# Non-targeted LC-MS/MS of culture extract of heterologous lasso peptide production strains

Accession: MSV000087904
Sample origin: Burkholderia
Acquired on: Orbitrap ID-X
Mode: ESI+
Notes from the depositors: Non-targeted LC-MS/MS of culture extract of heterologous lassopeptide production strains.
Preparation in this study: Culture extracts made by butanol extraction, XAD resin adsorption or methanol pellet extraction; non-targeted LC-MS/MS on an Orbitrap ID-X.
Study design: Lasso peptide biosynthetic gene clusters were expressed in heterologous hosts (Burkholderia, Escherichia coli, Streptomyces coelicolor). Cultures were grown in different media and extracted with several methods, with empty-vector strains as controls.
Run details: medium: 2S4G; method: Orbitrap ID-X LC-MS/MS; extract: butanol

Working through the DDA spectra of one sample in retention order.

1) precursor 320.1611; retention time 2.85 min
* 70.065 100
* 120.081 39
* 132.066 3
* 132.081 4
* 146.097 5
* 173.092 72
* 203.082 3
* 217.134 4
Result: The ion is C16H22N3O4+. May be an in-source fragment.
Annotated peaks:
  m/z 217.134 C13H17N2O+
  m/z 173.092 C7H13N2O3+
  m/z 146.097 C10H12N+
  m/z 120.081 C8H10N+
  m/z 70.065 C4H8N+

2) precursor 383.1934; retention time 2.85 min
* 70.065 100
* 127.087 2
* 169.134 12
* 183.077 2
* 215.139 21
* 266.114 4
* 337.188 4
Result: C17H27N4O6+; most likely C17H26N4O6 as [M+H]+. No structure assigned. Class: Polypeptides.
Annotated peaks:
  m/z 337.188 C16H25N4O4+ loss of CH2O2
  m/z 266.114 C12H16N3O4+
  m/z 215.139 C10H19N2O3+
  m/z 169.134 C9H17N2O+
  m/z 70.065 C4H8N+
Chance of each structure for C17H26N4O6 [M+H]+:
  CC(C)C(NC(=O)C1CCCN1C(=O)CNC(=O)C1CCC(=O)N1)C(=O)O (in silico) 20%
  other 80%

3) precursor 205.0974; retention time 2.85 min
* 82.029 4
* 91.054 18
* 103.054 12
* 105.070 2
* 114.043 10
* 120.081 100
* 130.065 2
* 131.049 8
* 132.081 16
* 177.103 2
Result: C11H13N2O2+; most likely C11H12N2O2 as [M+H]+. No structure assigned. Class: Carboxylic acids and derivatives.
Annotated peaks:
  m/z 132.081 C9H10N+ loss of C2H3NO2
  m/z 131.049 C9H7O+ loss of C2H6N2O
  m/z 120.081 C8H10N+ loss of C3H3NO2
  m/z 103.054 C8H7+
  m/z 91.054 C7H7+
Chance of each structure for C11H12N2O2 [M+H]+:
  O=C1CNC(=O)C(Cc2ccccc2)N1 22%
  other 78%

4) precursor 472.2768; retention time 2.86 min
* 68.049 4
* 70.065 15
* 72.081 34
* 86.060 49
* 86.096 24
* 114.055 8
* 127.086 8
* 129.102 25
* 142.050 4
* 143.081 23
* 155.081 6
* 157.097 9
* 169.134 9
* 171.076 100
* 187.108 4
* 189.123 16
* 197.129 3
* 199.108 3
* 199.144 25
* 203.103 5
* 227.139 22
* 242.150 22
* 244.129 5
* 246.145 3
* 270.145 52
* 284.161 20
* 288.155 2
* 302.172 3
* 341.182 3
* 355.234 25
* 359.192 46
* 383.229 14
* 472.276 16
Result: C21H38N5O7+; most likely C21H37N5O7 as [M+H]+. No structure assigned. Class: Carboxylic acids and derivatives.
Annotated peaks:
  m/z 472.276 precursor
  m/z 383.229 C18H31N4O5+ loss of C3H7NO2
  m/z 359.192 C15H27N4O6+
  m/z 355.234 C17H31N4O4+
  m/z 284.161 C13H22N3O4+
  m/z 270.145 C12H20N3O4+
  m/z 244.129 C10H18N3O4+
  m/z 242.150 C11H20N3O3+
  m/z 227.139 C11H19N2O3+
  m/z 203.103 C8H15N2O4+
  m/z 199.144 C10H19N2O2+
  m/z 189.123 C8H17N2O3+
  m/z 171.076 C7H11N2O3+
  m/z 169.134 C9H17N2O+
  m/z 157.097 C7H13N2O2+
  m/z 155.081 C7H11N2O2+
  m/z 143.081 C6H11N2O2+
  m/z 129.102 C6H13N2O+
  m/z 127.086 C6H11N2O+
  m/z 114.055 C5H8NO2+
  m/z 86.096 C5H12N+
  m/z 86.060 C4H8NO+
  m/z 72.081 C4H10N+
  m/z 70.065 C4H8N+

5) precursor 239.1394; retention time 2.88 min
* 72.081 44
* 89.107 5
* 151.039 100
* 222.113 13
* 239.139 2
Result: The ion is C12H19N2O3+.
Annotated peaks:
  m/z 239.139 precursor
  m/z 222.113 C12H16NO3+ loss of NH3
  m/z 151.039 C8H7O3+ loss of C4H12N2
  m/z 89.107 C4H13N2+
  m/z 72.081 C4H10N+

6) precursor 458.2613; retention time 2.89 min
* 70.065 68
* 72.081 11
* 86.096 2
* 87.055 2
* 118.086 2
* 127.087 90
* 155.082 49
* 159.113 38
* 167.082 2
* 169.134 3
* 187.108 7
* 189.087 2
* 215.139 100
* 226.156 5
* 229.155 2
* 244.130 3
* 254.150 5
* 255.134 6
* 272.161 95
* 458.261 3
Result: C20H36N5O7+; most likely C20H35N5O7 as [M+H]+. No structure assigned. Class: Polypeptides.
Annotated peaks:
  m/z 458.261 precursor
  m/z 272.161 C12H22N3O4+
  m/z 255.134 C12H19N2O4+
  m/z 254.150 C12H20N3O3+
  m/z 226.156 C11H20N3O2+
  m/z 215.139 C10H19N2O3+
  m/z 187.108 C8H15N2O3+
  m/z 159.113 C7H15N2O2+
  m/z 155.082 C7H11N2O2+
  m/z 127.087 C6H11N2O+
  m/z 72.081 C4H10N+
  m/z 70.065 C4H8N+
Chance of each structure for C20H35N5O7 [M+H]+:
  CC(C)C(NC(=O)C1CCCN1C(=O)CNC(=O)C(NC(=O)C(N)CO)C(C)C)C(=O)O (in silico) 17%
  other 83%

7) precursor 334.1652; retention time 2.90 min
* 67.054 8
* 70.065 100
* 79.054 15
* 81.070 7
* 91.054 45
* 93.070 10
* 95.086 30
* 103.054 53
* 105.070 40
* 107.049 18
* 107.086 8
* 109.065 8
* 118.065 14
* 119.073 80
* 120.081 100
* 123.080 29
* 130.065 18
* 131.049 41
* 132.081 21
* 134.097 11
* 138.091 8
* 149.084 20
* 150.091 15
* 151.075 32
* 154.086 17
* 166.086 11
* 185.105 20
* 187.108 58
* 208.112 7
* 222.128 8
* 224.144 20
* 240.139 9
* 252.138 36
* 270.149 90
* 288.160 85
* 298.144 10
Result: C18H24NO5+; most likely C18H23NO5 as [M+H]+. No structure assigned.
Annotated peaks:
  m/z 298.144 C18H20NO3+ loss of 2 H2O
  m/z 288.160 C17H22NO3+ loss of CH2O2
  m/z 270.149 C17H20NO2+ loss of CH2O2 + H2O
  m/z 252.138 C17H18NO+ loss of CH6O4
  m/z 240.139 C16H18NO+ loss of C2H6O4
  m/z 224.144 C16H18N+
  m/z 222.128 C16H16N+
  m/z 208.112 C15H14N+
  m/z 166.086 C9H12NO2+
  m/z 154.086 C8H12NO2+
  m/z 151.075 C9H11O2+
  m/z 150.091 C9H12NO+
  m/z 149.084 C9H11NO+•
  m/z 138.091 C8H12NO+
  m/z 134.097 C9H12N+
  m/z 132.081 C9H10N+
  m/z 131.049 C9H7O+
  m/z 130.065 C9H8N+
  m/z 123.080 C8H11O+
  m/z 120.081 C8H10N+
  m/z 119.073 C8H9N+•
  m/z 118.065 C8H8N+
  m/z 109.065 C7H9O+
  m/z 107.086 C8H11+
  m/z 107.049 C7H7O+
  m/z 105.070 C8H9+
  m/z 103.054 C8H7+
  m/z 95.086 C7H11+
  m/z 93.070 C7H9+
  m/z 91.054 C7H7+
  m/z 81.070 C6H9+
  m/z 79.054 C6H7+
  m/z 70.065 C4H8N+
  m/z 67.054 C5H7+

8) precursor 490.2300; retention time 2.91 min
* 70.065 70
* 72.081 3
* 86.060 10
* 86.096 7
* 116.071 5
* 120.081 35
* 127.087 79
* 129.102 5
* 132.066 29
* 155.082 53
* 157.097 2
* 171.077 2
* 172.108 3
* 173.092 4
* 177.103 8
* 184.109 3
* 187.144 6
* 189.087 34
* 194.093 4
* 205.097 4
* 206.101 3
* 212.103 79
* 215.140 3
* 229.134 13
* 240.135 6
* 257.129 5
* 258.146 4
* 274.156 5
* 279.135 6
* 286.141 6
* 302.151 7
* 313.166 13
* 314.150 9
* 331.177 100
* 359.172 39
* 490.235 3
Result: C23H32N5O7+; most likely C23H31N5O7 as [M+H]+. No structure assigned.
Annotated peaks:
  m/z 490.235 precursor
  m/z 359.172 C18H23N4O4+
  m/z 331.177 C17H23N4O3+
  m/z 314.150 C17H20N3O3+
  m/z 313.166 C17H21N4O2+
  m/z 302.151 C16H20N3O3+
  m/z 286.141 C12H20N3O5+
  m/z 279.135 C14H19N2O4+
  m/z 274.156 C15H20N3O2+
  m/z 258.146 C11H20N3O4+
  m/z 257.129 C15H17N2O2+
  m/z 240.135 C11H18N3O3+
  m/z 229.134 C14H17N2O+
  m/z 212.103 C9H14N3O3+
  m/z 205.097 C11H13N2O2+
  m/z 194.093 C9H12N3O2+
  m/z 189.087 C7H13N2O4+
  m/z 187.144 C9H19N2O2+
  m/z 177.103 C10H13N2O+
  m/z 155.082 C7H11N2O2+
  m/z 132.066 C5H10NO3+
  m/z 129.102 C6H13N2O+
  m/z 127.087 C6H11N2O+
  m/z 120.081 C8H10N+
  m/z 116.071 C5H10NO2+
  m/z 86.096 C5H12N+
  m/z 86.060 C4H8NO+
  m/z 70.065 C4H8N+

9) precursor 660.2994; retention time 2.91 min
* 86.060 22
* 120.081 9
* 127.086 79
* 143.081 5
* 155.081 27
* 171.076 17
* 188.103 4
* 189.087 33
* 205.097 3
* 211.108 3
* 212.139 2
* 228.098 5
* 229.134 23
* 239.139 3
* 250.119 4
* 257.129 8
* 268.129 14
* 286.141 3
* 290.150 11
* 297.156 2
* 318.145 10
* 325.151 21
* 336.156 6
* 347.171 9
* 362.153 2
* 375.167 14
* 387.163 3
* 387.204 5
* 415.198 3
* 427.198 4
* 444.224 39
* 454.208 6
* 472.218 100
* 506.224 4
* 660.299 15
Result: C30H42N7O10+; most likely C30H41N7O10 as [M+H]+. No structure assigned.
Annotated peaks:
  m/z 660.299 precursor
  m/z 506.224 C23H32N5O8+
  m/z 387.204 C20H27N4O4+
  m/z 290.150 C15H20N3O3+
  m/z 268.129 C12H18N3O4+
  m/z 257.129 C15H17N2O2+
  m/z 250.119 C12H16N3O3+
  m/z 229.134 C14H17N2O+
  m/z 228.098 C9H14N3O4+
  m/z 189.087 C7H13N2O4+
  m/z 188.103 C7H14N3O3+
  m/z 171.076 C7H11N2O3+
  m/z 155.081 C7H11N2O2+
  m/z 143.081 C6H11N2O2+
  m/z 127.086 C6H11N2O+
  m/z 120.081 C8H10N+
  m/z 86.060 C4H8NO+

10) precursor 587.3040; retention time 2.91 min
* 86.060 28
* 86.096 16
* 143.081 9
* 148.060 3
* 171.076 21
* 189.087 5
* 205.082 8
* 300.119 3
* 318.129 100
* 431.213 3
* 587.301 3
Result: C25H43N6O10+; most likely C25H42N6O10 as [M+H]+. No structure assigned.
Annotated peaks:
  m/z 587.301 precursor
  m/z 318.129 C12H20N3O7+
  m/z 205.082 C7H13N2O5+
  m/z 189.087 C7H13N2O4+
  m/z 171.076 C7H11N2O3+
  m/z 143.081 C6H11N2O2+
  m/z 86.096 C5H12N+
  m/z 86.060 C4H8NO+

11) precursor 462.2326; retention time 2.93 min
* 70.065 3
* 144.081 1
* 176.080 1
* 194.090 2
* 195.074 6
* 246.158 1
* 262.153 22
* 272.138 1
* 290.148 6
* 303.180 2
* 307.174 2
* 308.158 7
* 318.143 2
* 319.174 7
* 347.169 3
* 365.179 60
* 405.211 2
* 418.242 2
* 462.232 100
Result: C20H33N5NaO6+; most likely C20H33N5O6 as [M+Na]+. No structure assigned. Class: Polypeptides.
Annotated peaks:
  m/z 462.232 precursor
  m/z 365.179 C15H26N4NaO5+ loss of C5H7NO
  m/z 347.169 C15H24N4NaO4+
  m/z 319.174 C14H24N4NaO3+
  m/z 308.158 C13H23N3NaO4+
  m/z 290.148 C13H21N3NaO3+
  m/z 262.153 C12H21N3NaO2+
  m/z 195.074 C7H12N2NaO3+
  m/z 70.065 C4H8N+
Chance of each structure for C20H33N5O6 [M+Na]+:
  CC(C)CC(NC(=O)C1CCCN1C(=O)CN)C(=O)NCC(=O)N1CCCC1C(=O)O 13%
  CCC(C)C(NC(=O)C1CCCN1C(=O)CN)C(=O)NCC(=O)N1CCCC1C(=O)O 3%
  other 84%

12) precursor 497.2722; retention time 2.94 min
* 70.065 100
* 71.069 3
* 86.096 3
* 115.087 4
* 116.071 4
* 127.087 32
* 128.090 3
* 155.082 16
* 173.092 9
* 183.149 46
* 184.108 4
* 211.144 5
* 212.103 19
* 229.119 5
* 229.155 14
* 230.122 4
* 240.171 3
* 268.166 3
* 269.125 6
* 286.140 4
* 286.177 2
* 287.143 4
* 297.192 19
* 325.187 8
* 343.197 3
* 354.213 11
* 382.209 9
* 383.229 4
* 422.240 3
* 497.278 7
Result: C22H37N6O7+; most likely C22H36N6O7 as [M+H]+. No structure assigned. Class: Polypeptides.
Annotated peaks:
  m/z 382.209 C17H28N5O5+
  m/z 354.213 C16H28N5O4+
  m/z 325.187 C15H25N4O4+
  m/z 297.192 C14H25N4O3+
  m/z 269.125 C11H17N4O4+
  m/z 229.155 C11H21N2O3+
  m/z 229.119 C10H17N2O4+
  m/z 212.103 C9H14N3O3+
  m/z 211.144 C11H19N2O2+
  m/z 183.149 C10H19N2O+
  m/z 173.092 C7H13N2O3+
  m/z 155.082 C7H11N2O2+
  m/z 127.087 C6H11N2O+
  m/z 70.065 C4H8N+

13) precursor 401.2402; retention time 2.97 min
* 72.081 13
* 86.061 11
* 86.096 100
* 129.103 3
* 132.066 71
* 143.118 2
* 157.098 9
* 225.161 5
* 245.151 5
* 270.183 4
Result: C18H33N4O6+; most likely C18H32N4O6 as [M+H]+. No structure assigned.
Annotated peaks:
  m/z 225.161 C12H21N2O2+
  m/z 157.098 C7H13N2O2+
  m/z 132.066 C5H10NO3+
  m/z 86.096 C5H12N+
  m/z 86.061 C4H8NO+
  m/z 72.081 C4H10N+

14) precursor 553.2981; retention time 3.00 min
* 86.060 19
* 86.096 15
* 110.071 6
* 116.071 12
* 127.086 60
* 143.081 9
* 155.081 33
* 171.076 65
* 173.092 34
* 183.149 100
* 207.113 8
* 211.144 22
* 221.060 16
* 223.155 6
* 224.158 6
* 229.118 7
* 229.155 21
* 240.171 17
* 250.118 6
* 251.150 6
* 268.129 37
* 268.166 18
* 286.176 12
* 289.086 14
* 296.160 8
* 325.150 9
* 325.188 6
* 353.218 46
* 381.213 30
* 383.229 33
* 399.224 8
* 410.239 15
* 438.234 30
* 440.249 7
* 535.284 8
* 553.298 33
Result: C25H41N6O8+; most likely C25H40N6O8 as [M+H]+. No structure assigned.
Annotated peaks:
  m/z 553.298 precursor
  m/z 440.249 C20H34N5O6+
  m/z 438.234 C20H32N5O6+
  m/z 410.239 C19H32N5O5+
  m/z 399.224 C18H31N4O6+
  m/z 383.229 C18H31N4O5+
  m/z 381.213 C18H29N4O5+
  m/z 325.150 C14H21N4O5+
  m/z 296.160 C14H22N3O4+
  m/z 289.086 C19H13O3+
  m/z 286.176 C13H24N3O4+
  m/z 268.166 C13H22N3O3+
  m/z 268.129 C12H18N3O4+
  m/z 250.118 C12H16N3O3+
  m/z 240.171 C12H22N3O2+
  m/z 229.155 C11H21N2O3+
  m/z 229.118 C10H17N2O4+
  m/z 221.060 C15H9O2+
  m/z 211.144 C11H19N2O2+
  m/z 207.113 C11H15N2O2+
  m/z 183.149 C10H19N2O+
  m/z 173.092 C7H13N2O3+
  m/z 171.076 C7H11N2O3+
  m/z 155.081 C7H11N2O2+
  m/z 143.081 C6H11N2O2+
  m/z 127.086 C6H11N2O+
  m/z 116.071 C5H10NO2+
  m/z 110.071 C5H8N3+
  m/z 86.096 C5H12N+
  m/z 86.060 C4H8NO+

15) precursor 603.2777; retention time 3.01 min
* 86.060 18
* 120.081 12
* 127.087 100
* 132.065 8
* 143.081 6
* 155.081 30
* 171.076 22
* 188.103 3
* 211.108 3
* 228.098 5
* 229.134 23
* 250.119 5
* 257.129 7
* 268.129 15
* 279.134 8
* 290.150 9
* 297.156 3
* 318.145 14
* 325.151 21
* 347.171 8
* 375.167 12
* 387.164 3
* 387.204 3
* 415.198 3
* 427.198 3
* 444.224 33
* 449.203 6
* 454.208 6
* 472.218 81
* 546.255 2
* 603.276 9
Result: C28H39N6O9+; most likely C28H38N6O9 as [M+H]+. No structure assigned.
Annotated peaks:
  m/z 603.276 precursor
  m/z 472.218 C23H30N5O6+
  m/z 449.203 C21H29N4O7+
  m/z 318.145 C16H20N3O4+
  m/z 290.150 C15H20N3O3+
  m/z 268.129 C12H18N3O4+
  m/z 257.129 C15H17N2O2+
  m/z 250.119 C12H16N3O3+
  m/z 229.134 C14H17N2O+
  m/z 228.098 C9H14N3O4+
  m/z 171.076 C7H11N2O3+
  m/z 155.081 C7H11N2O2+
  m/z 143.081 C6H11N2O2+
  m/z 132.065 C5H10NO3+
  m/z 127.087 C6H11N2O+
  m/z 120.081 C8H10N+
  m/z 86.060 C4H8NO+
Chance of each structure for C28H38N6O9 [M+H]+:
  NCC(=O)N1CCCC1C(=O)N1CC(O)CC1C(=O)NCC(=O)NC(Cc1ccccc1)C(=O)N1CC(O)CC1C(=O)O (in silico) 17%
  NCC(=O)N1CCCC1C(=O)NC(Cc1ccc(O)cc1)C(=O)NCC(=O)N1CCCC1C(=O)N1CC(O)CC1C(=O)O 3%
  other 80%

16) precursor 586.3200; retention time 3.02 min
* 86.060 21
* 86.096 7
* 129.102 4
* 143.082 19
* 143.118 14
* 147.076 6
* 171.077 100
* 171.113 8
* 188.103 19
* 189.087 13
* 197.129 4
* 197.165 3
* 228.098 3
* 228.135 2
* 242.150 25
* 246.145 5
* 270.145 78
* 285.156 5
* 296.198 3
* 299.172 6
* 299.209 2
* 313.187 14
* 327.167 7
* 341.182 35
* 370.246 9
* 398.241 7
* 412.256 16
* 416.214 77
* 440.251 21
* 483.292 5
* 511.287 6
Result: C25H44N7O9+; most likely C25H43N7O9 as [M+H]+. No structure assigned.
Annotated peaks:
  m/z 511.287 C23H39N6O7+ loss of C2H5NO2
  m/z 483.292 C22H39N6O6+
  m/z 440.251 C20H34N5O6+
  m/z 416.214 C17H30N5O7+
  m/z 412.256 C19H34N5O5+
  m/z 398.241 C18H32N5O5+
  m/z 370.246 C17H32N5O4+
  m/z 327.167 C14H23N4O5+
  m/z 313.187 C14H25N4O4+
  m/z 299.172 C13H23N4O4+
  m/z 285.156 C12H21N4O4+
  m/z 246.145 C10H20N3O4+
  m/z 242.150 C11H20N3O3+
  m/z 197.129 C10H17N2O2+
  m/z 189.087 C7H13N2O4+
  m/z 188.103 C7H14N3O3+
  m/z 171.113 C8H15N2O2+
  m/z 171.077 C7H11N2O3+
  m/z 147.076 C5H11N2O3+
  m/z 143.118 C7H15N2O+
  m/z 143.082 C6H11N2O2+
  m/z 129.102 C6H13N2O+
  m/z 86.096 C5H12N+
  m/z 86.060 C4H8NO+

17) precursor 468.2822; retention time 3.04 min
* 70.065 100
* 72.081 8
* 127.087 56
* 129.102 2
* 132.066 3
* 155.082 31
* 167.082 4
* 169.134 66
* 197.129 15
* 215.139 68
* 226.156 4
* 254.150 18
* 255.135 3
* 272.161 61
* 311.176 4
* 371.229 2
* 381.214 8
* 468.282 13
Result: C22H38N5O6+; most likely C22H37N5O6 as [M+H]+. No structure assigned. Class: Polypeptides.
Annotated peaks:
  m/z 468.282 precursor
  m/z 381.214 C18H29N4O5+ loss of C4H9NO
  m/z 311.176 C19H23N2O2+
  m/z 272.161 C12H22N3O4+
  m/z 254.150 C12H20N3O3+
  m/z 215.139 C10H19N2O3+
  m/z 197.129 C10H17N2O2+
  m/z 169.134 C9H17N2O+
  m/z 155.082 C7H11N2O2+
  m/z 127.087 C6H11N2O+
  m/z 72.081 C4H10N+
  m/z 70.065 C4H8N+
Chance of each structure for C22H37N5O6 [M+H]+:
  CC(C)C(NC(=O)C1CCCN1C(=O)CNC(=O)C(NC(=O)C1CCCN1)C(C)C)C(=O)O (in silico) 22%
  other 78%

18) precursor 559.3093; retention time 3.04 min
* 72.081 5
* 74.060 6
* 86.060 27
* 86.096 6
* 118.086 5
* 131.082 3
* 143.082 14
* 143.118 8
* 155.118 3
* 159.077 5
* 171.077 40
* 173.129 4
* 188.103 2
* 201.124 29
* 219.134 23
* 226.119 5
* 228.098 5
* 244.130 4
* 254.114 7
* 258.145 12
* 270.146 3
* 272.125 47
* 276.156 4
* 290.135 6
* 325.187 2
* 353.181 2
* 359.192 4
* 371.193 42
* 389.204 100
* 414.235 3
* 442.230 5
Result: C24H43N6O9+; most likely C24H42N6O9 as [M+H]+. No structure assigned.
Annotated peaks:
  m/z 442.230 C19H32N5O7+
  m/z 389.204 C16H29N4O7+
  m/z 371.193 C16H27N4O6+
  m/z 290.135 C11H20N3O6+
  m/z 272.125 C11H18N3O5+
  m/z 258.145 C11H20N3O4+
  m/z 254.114 C11H16N3O4+
  m/z 228.098 C9H14N3O4+
  m/z 226.119 C10H16N3O3+
  m/z 219.134 C9H19N2O4+
  m/z 201.124 C9H17N2O3+
  m/z 171.077 C7H11N2O3+
  m/z 159.077 C6H11N2O3+
  m/z 143.118 C7H15N2O+
  m/z 143.082 C6H11N2O2+
  m/z 118.086 C5H12NO2+
  m/z 86.096 C5H12N+
  m/z 86.060 C4H8NO+
  m/z 74.060 C3H8NO+
  m/z 72.081 C4H10N+
